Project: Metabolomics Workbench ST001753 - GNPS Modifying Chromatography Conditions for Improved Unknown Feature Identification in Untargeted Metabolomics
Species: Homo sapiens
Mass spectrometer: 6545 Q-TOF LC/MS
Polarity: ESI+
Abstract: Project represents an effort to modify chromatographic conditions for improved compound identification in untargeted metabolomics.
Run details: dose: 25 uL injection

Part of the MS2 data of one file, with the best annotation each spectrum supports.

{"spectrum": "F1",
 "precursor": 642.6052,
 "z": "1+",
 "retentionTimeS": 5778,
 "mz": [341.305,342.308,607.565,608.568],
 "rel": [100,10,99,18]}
DG 18:0_18:0, C39H76O5, [M+NH4]+; diacylglycerol by its class-specific fragments. Branching and the place of the chain on the backbone are not determined.
Annotated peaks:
  607.565 = C39H75O4+ loss of H2O + NH3
  341.305 = C21H41O3+

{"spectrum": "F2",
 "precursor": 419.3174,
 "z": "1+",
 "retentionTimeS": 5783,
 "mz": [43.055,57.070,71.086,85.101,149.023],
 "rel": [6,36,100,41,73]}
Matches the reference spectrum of Bis(3,5,5-trimethylhexyl) phthalate. Formula C26H42O4, ion [M+H]+, structure CC(CCOC(=O)c1ccccc1C(=O)OCCC(C)CC(C)(C)C)CC(C)(C)C. Could also be Maxacalcitol (C=C1C(=CC=C2CCCC3(C)C2CCC3C(C)OCCC(C)(C)O)CC(O)CC1O).
Annotated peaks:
  149.023 = C8H5O3+
  85.101 = C6H13+
  71.086 = C5H11+
  57.070 = C4H9+
  43.055 = C3H7+

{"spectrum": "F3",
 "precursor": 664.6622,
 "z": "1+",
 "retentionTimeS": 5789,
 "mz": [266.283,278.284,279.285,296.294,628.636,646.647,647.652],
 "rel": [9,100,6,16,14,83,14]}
C43H86NO3+; most likely C43H85NO3 as [M+H]+. No structure assigned. Likely class: Sphingolipids.
Annotated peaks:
  646.647 = C43H84NO2+ loss of H2O
  628.636 = C43H82NO+ loss of 2 H2O
  296.294 = C19H38NO+
  278.284 = C19H36N+
  266.283 = C18H36N+

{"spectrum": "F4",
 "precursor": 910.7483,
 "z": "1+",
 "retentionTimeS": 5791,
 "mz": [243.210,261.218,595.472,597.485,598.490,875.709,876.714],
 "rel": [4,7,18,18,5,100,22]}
The ion is C57H100NO7+. Likely class: Glycerolipids.
Annotated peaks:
  875.709 = C57H95O6+ loss of H2O + NH3
  597.485 = C39H65O4+
  595.472 = C39H63O4+
  243.210 = C18H27+

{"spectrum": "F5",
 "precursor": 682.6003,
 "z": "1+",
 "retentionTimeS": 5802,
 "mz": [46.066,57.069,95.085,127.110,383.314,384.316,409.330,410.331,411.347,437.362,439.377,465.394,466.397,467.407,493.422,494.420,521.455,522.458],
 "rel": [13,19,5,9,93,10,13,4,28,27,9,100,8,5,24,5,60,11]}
The ion is C41H80NO6+. Likely class: Glycerolipids.
Annotated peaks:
  521.455 = C33H61O4+ loss of C8H19NO2
  494.420 = C30H56NO4+ loss of C11H24O2
  493.422 = C31H57O4+ loss of C10H23NO2
  467.407 = C29H55O4+
  465.394 = C29H53O4+
  439.377 = C27H51O4+
  437.362 = C27H49O4+
  411.347 = C25H47O4+
  409.330 = C25H45O4+
  383.314 = C23H43O4+
  95.085 = C7H11+
  57.069 = C4H9+

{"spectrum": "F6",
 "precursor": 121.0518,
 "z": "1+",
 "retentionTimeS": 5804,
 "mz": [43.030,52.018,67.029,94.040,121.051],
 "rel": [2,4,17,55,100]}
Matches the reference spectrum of Purine. Formula C5H4N4, ion [M+H]+, structure c1ncc2nc[nH]c2n1. Class: Organoheterocyclic compounds / Imidazopyrimidines.
Annotated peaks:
  121.051 = precursor
  94.040 = C4H4N3+ loss of HCN
  67.029 = C3H3N2+ loss of C2H2N2
  52.018 = C3H2N+ loss of C2H3N3

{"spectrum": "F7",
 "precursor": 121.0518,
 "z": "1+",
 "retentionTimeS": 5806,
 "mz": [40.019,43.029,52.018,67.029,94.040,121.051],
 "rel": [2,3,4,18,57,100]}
Neutral formula C5H4N4 ([M+H]+); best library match Purine, SMILES c1ncc2nc[nH]c2n1. Compound class: Imidazopyrimidines.
Annotated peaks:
  121.051 = precursor
  94.040 = C4H4N3+ loss of HCN
  67.029 = C3H3N2+ loss of C2H2N2
  52.018 = C3H2N+ loss of C2H3N3
  40.019 = C2H2N+ loss of C3H3N3

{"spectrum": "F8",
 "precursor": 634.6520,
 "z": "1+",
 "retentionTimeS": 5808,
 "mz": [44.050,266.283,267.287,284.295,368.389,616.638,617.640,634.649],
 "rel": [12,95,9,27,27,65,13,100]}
The ion is C42H84NO2+.
Annotated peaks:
  634.649 = precursor
  616.638 = C42H82NO+ loss of H2O
  368.389 = C24H50NO+
  284.295 = C18H38NO+
  266.283 = C18H36N+
  44.050 = C2H6N+

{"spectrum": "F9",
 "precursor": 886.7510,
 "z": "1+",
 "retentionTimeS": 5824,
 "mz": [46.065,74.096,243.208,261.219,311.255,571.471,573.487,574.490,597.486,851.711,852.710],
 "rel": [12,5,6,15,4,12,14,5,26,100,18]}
C55H100NO7+; most likely C55H96O7 as [M+NH4]+. No structure assigned. Likely class: Glycerolipids.
Annotated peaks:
  852.710 = C54H94NO6+ loss of CH6O
  851.711 = C55H95O6+ loss of H2O + NH3
  597.486 = C39H65O4+
  573.487 = C37H65O4+
  571.471 = C37H63O4+
  311.255 = C19H35O3+
  261.219 = C18H29O+
  243.208 = C18H27+

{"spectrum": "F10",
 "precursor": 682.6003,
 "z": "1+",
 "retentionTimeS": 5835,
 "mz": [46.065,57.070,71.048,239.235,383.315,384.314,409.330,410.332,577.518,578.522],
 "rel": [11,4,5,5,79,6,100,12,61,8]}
The ion is C41H80NO6+. Likely class: Glycerolipids.
Annotated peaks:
  577.518 = C37H69O4+ loss of C4H11NO2
  409.330 = C25H45O4+
  384.314 = C22H42NO4+
  383.315 = C23H43O4+
  239.235 = C16H31O+
  71.048 = C4H7O+
  57.070 = C4H9+

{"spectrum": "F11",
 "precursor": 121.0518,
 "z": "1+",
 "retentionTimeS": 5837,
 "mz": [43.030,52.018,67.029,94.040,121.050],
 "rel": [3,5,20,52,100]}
C5H4N4, seen as [M+H]+. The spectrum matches Purine, c1ncc2nc[nH]c2n1 (MSI level 2). Stereochemistry is not determined. Compound class: Organoheterocyclic compounds / Imidazopyrimidines.
Annotated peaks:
  121.050 = precursor
  94.040 = C4H4N3+ loss of HCN
  67.029 = C3H3N2+ loss of C2H2N2
  52.018 = C3H2N+ loss of C2H3N3

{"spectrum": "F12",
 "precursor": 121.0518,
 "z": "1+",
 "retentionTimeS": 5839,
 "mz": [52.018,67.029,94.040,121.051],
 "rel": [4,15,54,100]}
Putatively Purine (C5H4N4, [M+H]+): c1ncc2nc[nH]c2n1. (Organoheterocyclic compounds / Imidazopyrimidines).
Annotated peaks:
  121.051 = precursor
  94.040 = C4H4N3+ loss of HCN
  67.029 = C3H3N2+ loss of C2H2N2
  52.018 = C3H2N+ loss of C2H3N3

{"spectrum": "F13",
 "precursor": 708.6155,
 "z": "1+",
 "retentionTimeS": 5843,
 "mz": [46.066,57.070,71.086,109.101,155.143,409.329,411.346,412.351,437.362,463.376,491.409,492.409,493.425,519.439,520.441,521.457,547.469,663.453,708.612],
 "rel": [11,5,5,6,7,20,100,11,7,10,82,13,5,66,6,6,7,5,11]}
The ion is C43H82NO6+. Likely class: Glycerolipids.
Annotated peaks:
  708.612 = precursor
  547.469 = C35H63O4+ loss of C8H19NO2
  521.457 = C33H61O4+ loss of C10H21NO2
  519.439 = C33H59O4+ loss of C10H23NO2
  493.425 = C31H57O4+
  491.409 = C31H55O4+
  463.376 = C29H51O4+
  437.362 = C27H49O4+
  411.346 = C25H47O4+
  409.329 = C25H45O4+
  155.143 = C10H19O+
  109.101 = C8H13+
  71.086 = C5H11+
  57.070 = C4H9+

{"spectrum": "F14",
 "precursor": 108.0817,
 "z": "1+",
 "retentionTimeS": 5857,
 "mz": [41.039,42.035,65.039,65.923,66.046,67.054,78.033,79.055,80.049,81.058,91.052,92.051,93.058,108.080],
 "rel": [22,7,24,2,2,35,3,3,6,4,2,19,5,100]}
Neutral formula C7H9N ([M+H]+); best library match 2,6-Dimethylpyridine, SMILES Cc1cccc(C)n1. (Organoheterocyclic compounds / Pyridines and derivatives).
Annotated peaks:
  108.080 = precursor
  92.051 = C6H6N+ loss of CH4
  80.049 = C5H6N+ loss of C2H4
  79.055 = C6H7+ loss of CH3N
  67.054 = C5H7+ loss of C2H3N
  65.039 = C5H5+ loss of C2H5N
  42.035 = C2H4N+ loss of C5H6
  41.039 = C3H5+ loss of C4H5N

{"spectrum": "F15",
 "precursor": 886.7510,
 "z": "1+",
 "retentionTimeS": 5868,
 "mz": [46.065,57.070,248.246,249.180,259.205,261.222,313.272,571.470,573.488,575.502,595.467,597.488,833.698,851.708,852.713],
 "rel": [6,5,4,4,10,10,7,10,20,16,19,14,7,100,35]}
The ion is C55H100NO7+. Likely class: Glycerolipids.
Annotated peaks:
  851.708 = C55H95O6+ loss of H2O + NH3
  833.698 = C55H93O5+ loss of 2 H2O + NH3
  597.488 = C39H65O4+
  575.502 = C37H67O4+
  573.488 = C37H65O4+
  571.470 = C37H63O4+
  313.272 = C19H37O3+
  261.222 = C18H29O+
  259.205 = C18H27O+
  57.070 = C4H9+

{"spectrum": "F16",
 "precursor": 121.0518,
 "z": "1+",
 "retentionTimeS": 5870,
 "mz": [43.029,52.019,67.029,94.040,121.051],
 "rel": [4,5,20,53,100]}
C5H4N4, seen as [M+H]+. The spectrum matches Purine, c1ncc2nc[nH]c2n1 (MSI level 2). Compound class: Organoheterocyclic compounds / Imidazopyrimidines.
Annotated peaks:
  121.051 = precursor
  94.040 = C4H4N3+ loss of HCN
  67.029 = C3H3N2+ loss of C2H2N2
  52.019 = C3H2N+ loss of C2H3N3

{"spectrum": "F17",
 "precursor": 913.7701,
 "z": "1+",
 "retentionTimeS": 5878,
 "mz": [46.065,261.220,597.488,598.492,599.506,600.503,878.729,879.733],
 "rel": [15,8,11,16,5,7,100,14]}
Formula C56H97NO7 ([M+NH4]+), rings plus double bonds: 9. No structure assigned.
Annotated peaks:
  878.729 = C56H96NO6+ loss of H2O + NH3
  600.503 = C38H66NO4+
  599.506 = C39H67O4+
  261.220 = C18H29O+
  46.065 = C2H8N+

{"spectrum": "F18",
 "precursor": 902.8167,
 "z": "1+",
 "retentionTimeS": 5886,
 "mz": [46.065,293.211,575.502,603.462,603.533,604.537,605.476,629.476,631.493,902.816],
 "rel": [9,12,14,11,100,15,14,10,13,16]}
Level 3: TG 54:3 | C57H104O6 | [M+NH4]+.
Annotated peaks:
  902.816 = precursor
  605.476 = C37H65O6+
  603.533 = C39H71O4+
  575.502 = C37H67O4+
  293.211 = C18H29O3+
  46.065 = C2H8N+

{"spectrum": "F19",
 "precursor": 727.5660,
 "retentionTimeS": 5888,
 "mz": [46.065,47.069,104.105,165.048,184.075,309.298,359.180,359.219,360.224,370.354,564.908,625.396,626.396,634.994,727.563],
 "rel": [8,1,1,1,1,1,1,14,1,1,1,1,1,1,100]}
Unknown.

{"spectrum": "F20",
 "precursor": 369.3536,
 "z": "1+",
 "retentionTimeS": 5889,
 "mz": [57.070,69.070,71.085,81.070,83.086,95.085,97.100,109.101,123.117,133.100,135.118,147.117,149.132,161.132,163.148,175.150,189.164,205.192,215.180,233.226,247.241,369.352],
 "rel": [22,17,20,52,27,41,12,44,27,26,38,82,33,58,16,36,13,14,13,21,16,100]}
The ion is C27H45+. Likely class: Steroids and steroid derivatives.
Annotated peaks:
  369.352 = precursor
  247.241 = C18H31+ loss of C9H14
  233.226 = C17H29+ loss of C10H16
  215.180 = C16H23+ loss of C11H22
  189.164 = C14H21+ loss of C13H24
  163.148 = C12H19+
  161.132 = C12H17+
  149.132 = C11H17+
  147.117 = C11H15+
  135.118 = C10H15+
  133.100 = C10H13+
  123.117 = C9H15+
  109.101 = C8H13+
  97.100 = C7H13+
  95.085 = C7H11+
  83.086 = C6H11+
  81.070 = C6H9+
  71.085 = C5H11+
  69.070 = C5H9+
  57.070 = C4H9+

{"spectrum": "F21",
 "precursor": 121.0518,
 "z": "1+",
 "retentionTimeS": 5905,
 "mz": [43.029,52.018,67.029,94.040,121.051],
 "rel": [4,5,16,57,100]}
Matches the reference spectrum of Purine. Formula C5H4N4, ion [M+H]+, structure c1ncc2nc[nH]c2n1. Regioisomers cannot be ruled out by MS2. (Imidazopyrimidines).
Annotated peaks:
  121.051 = precursor
  94.040 = C4H4N3+ loss of HCN
  67.029 = C3H3N2+ loss of C2H2N2
  52.018 = C3H2N+ loss of C2H3N3

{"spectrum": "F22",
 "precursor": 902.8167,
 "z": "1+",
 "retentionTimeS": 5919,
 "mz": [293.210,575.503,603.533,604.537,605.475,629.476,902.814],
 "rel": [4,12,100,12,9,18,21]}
triacylglycerol; TG 54:3; C57H104O6; [M+NH4]+. Only the total of carbons and double bonds is known.
Annotated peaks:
  902.814 = precursor
  605.475 = C37H65O6+
  603.533 = C39H71O4+
  575.503 = C37H67O4+
  293.210 = C18H29O3+

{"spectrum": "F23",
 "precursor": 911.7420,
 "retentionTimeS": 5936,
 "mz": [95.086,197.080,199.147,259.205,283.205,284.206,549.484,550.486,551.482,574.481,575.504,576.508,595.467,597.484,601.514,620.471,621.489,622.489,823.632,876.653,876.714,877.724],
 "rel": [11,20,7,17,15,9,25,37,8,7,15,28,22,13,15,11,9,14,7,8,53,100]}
No annotation.

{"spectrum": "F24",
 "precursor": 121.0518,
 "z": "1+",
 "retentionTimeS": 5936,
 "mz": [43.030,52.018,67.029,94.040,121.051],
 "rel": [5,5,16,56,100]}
[M+H]+ of Purine (C5H4N4); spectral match. c1ncc2nc[nH]c2n1. Compound class: Imidazopyrimidines.
Annotated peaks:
  121.051 = precursor
  94.040 = C4H4N3+ loss of HCN
  67.029 = C3H3N2+ loss of C2H2N2
  52.018 = C3H2N+ loss of C2H3N3

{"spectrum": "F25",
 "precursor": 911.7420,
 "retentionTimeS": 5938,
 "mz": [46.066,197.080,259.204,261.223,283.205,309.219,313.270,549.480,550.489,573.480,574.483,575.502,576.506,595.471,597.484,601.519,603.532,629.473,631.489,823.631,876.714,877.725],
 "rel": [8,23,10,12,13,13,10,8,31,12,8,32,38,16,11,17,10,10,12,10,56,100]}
Unassigned.
